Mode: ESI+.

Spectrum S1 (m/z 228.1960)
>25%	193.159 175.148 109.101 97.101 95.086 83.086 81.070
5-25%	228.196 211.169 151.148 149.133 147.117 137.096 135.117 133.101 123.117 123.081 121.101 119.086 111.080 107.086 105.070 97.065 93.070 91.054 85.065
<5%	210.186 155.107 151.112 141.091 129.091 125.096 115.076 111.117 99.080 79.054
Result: The ion is C13H26NO2+. Class: Fatty Acyls. It comes off at 11.1 min.
Peak assignments: 79.054: C6H7+ | 81.070: C6H9+ | 83.086: C6H11+ | 85.065: C5H9O+ | 91.054: C7H7+ | 93.070: C7H9+ | 95.086: C7H11+ | 97.065: C6H9O+ | 97.101: C7H13+ | 105.070: C8H9+ | 107.086: C8H11+ | 109.101: C8H13+ | 111.080: C7H11O+ | 111.117: C8H15+ | 119.086: C9H11+ | 121.101: C9H13+ | 123.081: C8H11O+ | 123.117: C9H15+ | 133.101: C10H13+ | 135.117: C10H15+ | 147.117: C11H15+ | 149.133: C11H17+ | 151.148: C11H19+ | 175.148: C13H19+ | 193.159: C13H21O+ | 211.169: C13H23O2+ | 228.196: C13H26NO2+ (precursor)

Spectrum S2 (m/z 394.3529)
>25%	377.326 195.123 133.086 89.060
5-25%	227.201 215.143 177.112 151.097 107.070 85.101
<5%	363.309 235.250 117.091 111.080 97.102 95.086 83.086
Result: Ion C21H48NO5+, likely [M+NH4]+ of C21H44O5; structure open. Class: Organooxygen compounds. It comes off at 11.2 min.
Peak assignments: 85.101: C6H13+ | 107.070: C4H11O3+ | 151.097: C6H15O4+ | 195.123: C8H19O5+ | 377.326: C21H45O5+
Possible structures for C21H44O5 [M+NH4]+ (probability): 2-[2-[2-(2-tridecoxyethoxy)ethoxy]ethoxy]ethanol, CCCCCCCCCCCCCOCCOCCOCCOCCO: 13% | 2-[2-[2-(2-tridecan-7-yloxyethoxy)ethoxy]ethoxy]ethanol, CCCCCCC(CCCCCC)OCCOCCOCCOCCO: 6% | CCCCCCCCCCCC(C)OCCOCCOCCOCCO (in silico): 4% | something else: 77%

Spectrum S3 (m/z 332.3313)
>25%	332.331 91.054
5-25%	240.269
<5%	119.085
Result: [M]+ of C23H42N: Benzyl-dimethyl-tetradecylammonium, CCCCCCCCCCCCCC[N+](C)(C)Cc1ccccc1, or an isomer much like it. Class: Benzene and substituted derivatives. It comes off at 11.2 min.
Peak assignments: 91.054: C7H7+ | 119.085: C9H11+ | 240.269: C16H34N+ | 332.331: C23H42N+ (precursor)
Possible structures for C23H42N [M]+ (probability): Benzyl-dimethyl-tetradecylammonium, CCCCCCCCCCCCCC[N+](C)(C)Cc1ccccc1: 99% | something else: 1%

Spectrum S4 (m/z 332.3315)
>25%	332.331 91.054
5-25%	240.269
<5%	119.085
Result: [M]+ of C23H42N: Benzyl-dimethyl-tetradecylammonium, CCCCCCCCCCCCCC[N+](C)(C)Cc1ccccc1, or an isomer much like it. Class: Benzene and substituted derivatives. It comes off at 11.3 min.
Peak assignments: 91.054: C7H7+ | 119.085: C9H11+ | 240.269: C16H34N+ | 332.331: C23H42N+ (precursor)
Possible structures for C23H42N [M]+ (probability): Benzyl-dimethyl-tetradecylammonium, CCCCCCCCCCCCCC[N+](C)(C)Cc1ccccc1: 99% | something else: 1%

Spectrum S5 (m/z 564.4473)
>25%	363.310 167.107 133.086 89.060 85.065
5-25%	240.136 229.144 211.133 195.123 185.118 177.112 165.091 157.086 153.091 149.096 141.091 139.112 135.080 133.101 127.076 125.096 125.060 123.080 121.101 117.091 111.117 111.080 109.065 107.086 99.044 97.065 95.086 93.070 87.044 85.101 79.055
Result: Ion C30H62NO8+, likely [M+NH4]+ of C30H58O8; structure open. It comes off at 11.3 min.
Peak assignments: 79.055: C6H7+ | 85.065: C5H9O+ | 85.101: C6H13+ | 87.044: C4H7O2+ | 93.070: C7H9+ | 95.086: C7H11+ | 97.065: C6H9O+ | 99.044: C5H7O2+ | 107.086: C8H11+ | 109.065: C7H9O+ | 111.080: C7H11O+ | 111.117: C8H15+ | 117.091: C6H13O2+ | 121.101: C9H13+ | 123.080: C8H11O+ | 125.060: C7H9O2+ | 125.096: C8H13O+ | 127.076: C7H11O2+ | 133.101: C10H13+ | 135.080: C9H11O+ | 139.112: C9H15O+ | 141.091: C8H13O2+ | 149.096: C10H13O+ | 153.091: C9H13O2+ | 157.086: C8H13O3+ | 165.091: C10H13O2+ | 167.107: C10H15O2+ | 185.118: C10H17O3+ | 195.123: C8H19O5+ | 211.133: C12H19O3+ | 229.144: C12H21O4+ | 363.310: C20H43O5+

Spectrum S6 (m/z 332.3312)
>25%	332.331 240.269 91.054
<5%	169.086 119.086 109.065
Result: [M]+ of C23H42N: Benzyl-dimethyl-tetradecylammonium, CCCCCCCCCCCCCC[N+](C)(C)Cc1ccccc1, or an isomer much like it. Class: Benzene and substituted derivatives. It comes off at 11.6 min.
Peak assignments: 91.054: C7H7+ | 119.086: C9H11+ | 240.269: C16H34N+ | 332.331: C23H42N+ (precursor)
Possible structures for C23H42N [M]+ (probability): Benzyl-dimethyl-tetradecylammonium, CCCCCCCCCCCCCC[N+](C)(C)Cc1ccccc1: 98% | something else: 2%

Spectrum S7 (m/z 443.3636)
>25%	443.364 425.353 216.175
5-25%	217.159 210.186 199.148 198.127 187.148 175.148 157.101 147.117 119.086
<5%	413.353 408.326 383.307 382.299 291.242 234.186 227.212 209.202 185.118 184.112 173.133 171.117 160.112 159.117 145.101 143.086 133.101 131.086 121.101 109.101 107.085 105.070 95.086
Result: The ion is C28H47N2O2+. It comes off at 11.6 min.
Peak assignments: 105.070: C8H9+ | 119.086: C9H11+ | 147.117: C11H15+ | 157.101: C12H13+ | 159.117: C12H15+ | 175.148: C13H19+ | 187.148: C14H19+ | 198.127: C14H16N+ | 199.148: C15H19+ | 210.186: C13H24NO+ | 216.175: C15H22N+ | 217.159: C15H21O+ | 291.242: C18H31N2O+ | 413.353: C27H45N2O+ | 425.353: C28H45N2O+ | 443.364: C28H47N2O2+ (precursor)

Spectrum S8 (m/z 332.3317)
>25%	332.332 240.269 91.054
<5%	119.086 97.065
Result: [M]+ of C23H42N: Benzyl-dimethyl-tetradecylammonium, CCCCCCCCCCCCCC[N+](C)(C)Cc1ccccc1, or an isomer much like it. Class: Benzene and substituted derivatives. It comes off at 11.7 min.
Peak assignments: 91.054: C7H7+ | 119.086: C9H11+ | 240.269: C16H34N+ | 332.332: C23H42N+ (precursor)
Possible structures for C23H42N [M]+ (probability): Benzyl-dimethyl-tetradecylammonium, CCCCCCCCCCCCCC[N+](C)(C)Cc1ccccc1: 97% | something else: 3%

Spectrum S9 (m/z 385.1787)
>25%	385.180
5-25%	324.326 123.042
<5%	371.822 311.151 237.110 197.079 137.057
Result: Unknown. It comes off at 11.9 min.

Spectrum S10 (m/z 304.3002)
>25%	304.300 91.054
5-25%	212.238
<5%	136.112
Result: Ion C21H38N+, likely [M]+ of C21H38N; structure open. Class: Benzene and substituted derivatives. It comes off at 11.9 min.
Peak assignments: 91.054: C7H7+ | 212.238: C14H30N+ | 304.300: C21H38N+ (precursor)
Possible structures for C21H38N [M]+ (probability): Benzododecinium, CCCCCCCCCCCC[N+](C)(C)Cc1ccccc1: 30% | benzyl-dodecan-2-yl-dimethylazanium, CCCCCCCCCCC(C)[N+](C)(C)Cc1ccccc1: 5% | something else: 65%

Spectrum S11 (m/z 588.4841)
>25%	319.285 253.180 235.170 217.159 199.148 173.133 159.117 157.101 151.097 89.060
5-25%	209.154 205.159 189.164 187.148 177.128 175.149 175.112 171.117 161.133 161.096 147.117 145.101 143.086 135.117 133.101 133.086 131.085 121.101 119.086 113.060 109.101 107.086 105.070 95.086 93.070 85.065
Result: Precursor ion composition C33H66NO7+; no structure assigned. It comes off at 11.9 min.
Peak assignments: 85.065: C5H9O+ | 93.070: C7H9+ | 95.086: C7H11+ | 105.070: C8H9+ | 107.086: C8H11+ | 109.101: C8H13+ | 113.060: C6H9O2+ | 119.086: C9H11+ | 121.101: C9H13+ | 131.085: C10H11+ | 133.101: C10H13+ | 135.117: C10H15+ | 143.086: C11H11+ | 145.101: C11H13+ | 147.117: C11H15+ | 151.097: C6H15O4+ | 157.101: C12H13+ | 159.117: C12H15+ | 161.096: C11H13O+ | 161.133: C12H17+ | 171.117: C13H15+ | 173.133: C13H17+ | 175.112: C12H15O+ | 175.149: C13H19+ | 177.128: C12H17O+ | 187.148: C14H19+ | 189.164: C14H21+ | 199.148: C15H19+ | 205.159: C14H21O+ | 209.154: C13H21O2+ | 217.159: C15H21O+ | 235.170: C15H23O2+ | 253.180: C15H25O3+ | 319.285: C18H39O4+

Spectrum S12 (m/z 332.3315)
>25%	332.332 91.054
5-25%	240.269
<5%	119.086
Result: [M]+ of C23H42N: Benzyl-dimethyl-tetradecylammonium, CCCCCCCCCCCCCC[N+](C)(C)Cc1ccccc1, or an isomer much like it. Class: Benzene and substituted derivatives. It comes off at 11.9 min.
Peak assignments: 91.054: C7H7+ | 119.086: C9H11+ | 240.269: C16H34N+ | 332.332: C23H42N+ (precursor)
Possible structures for C23H42N [M]+ (probability): Benzyl-dimethyl-tetradecylammonium, CCCCCCCCCCCCCC[N+](C)(C)Cc1ccccc1: 99% | something else: 1%

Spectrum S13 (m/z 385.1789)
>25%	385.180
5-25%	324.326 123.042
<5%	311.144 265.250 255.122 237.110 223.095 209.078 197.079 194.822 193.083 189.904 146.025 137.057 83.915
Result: No annotation. It comes off at 12.0 min.

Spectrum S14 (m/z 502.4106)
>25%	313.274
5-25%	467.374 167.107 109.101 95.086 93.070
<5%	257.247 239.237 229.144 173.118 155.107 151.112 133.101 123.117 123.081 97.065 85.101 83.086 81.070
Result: Ion formula probably C28H56NO6+. It comes off at 12.0 min.
Peak assignments: 85.101: C6H13+ | 93.070: C7H9+ | 95.086: C7H11+ | 109.101: C8H13+ | 167.107: C10H15O2+ | 229.144: C12H21O4+ | 313.274: C19H37O3+ | 467.374: C28H51O5+

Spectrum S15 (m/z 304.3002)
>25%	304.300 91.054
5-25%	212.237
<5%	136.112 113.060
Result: [M]+ of C21H38N: Benzododecinium, CCCCCCCCCCCC[N+](C)(C)Cc1ccccc1, or an isomer much like it. Class: Benzene and substituted derivatives. It comes off at 12.0 min.
Peak assignments: 91.054: C7H7+ | 212.237: C14H30N+ | 304.300: C21H38N+ (precursor)
Possible structures for C21H38N [M]+ (probability): Benzododecinium, CCCCCCCCCCCC[N+](C)(C)Cc1ccccc1: 97% | something else: 3%

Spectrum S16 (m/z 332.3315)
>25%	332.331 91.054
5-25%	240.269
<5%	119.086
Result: [M]+ of C23H42N: Benzyl-dimethyl-tetradecylammonium, CCCCCCCCCCCCCC[N+](C)(C)Cc1ccccc1, or an isomer much like it. Class: Benzene and substituted derivatives. It comes off at 12.0 min.
Peak assignments: 91.054: C7H7+ | 119.086: C9H11+ | 240.269: C16H34N+ | 332.331: C23H42N+ (precursor)
Possible structures for C23H42N [M]+ (probability): Benzyl-dimethyl-tetradecylammonium, CCCCCCCCCCCCCC[N+](C)(C)Cc1ccccc1: 99% | something else: 1%

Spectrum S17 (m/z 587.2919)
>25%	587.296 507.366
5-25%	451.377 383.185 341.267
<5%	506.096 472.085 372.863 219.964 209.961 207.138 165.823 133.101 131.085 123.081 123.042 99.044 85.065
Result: Not annotated. It comes off at 12.1 min.

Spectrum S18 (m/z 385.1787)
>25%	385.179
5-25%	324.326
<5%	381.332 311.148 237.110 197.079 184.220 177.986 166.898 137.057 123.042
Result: Unassigned. It comes off at 12.1 min.

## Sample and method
Instrument: Q Exactive
Run type: blank
Study: DOM - Patagonia Fjord
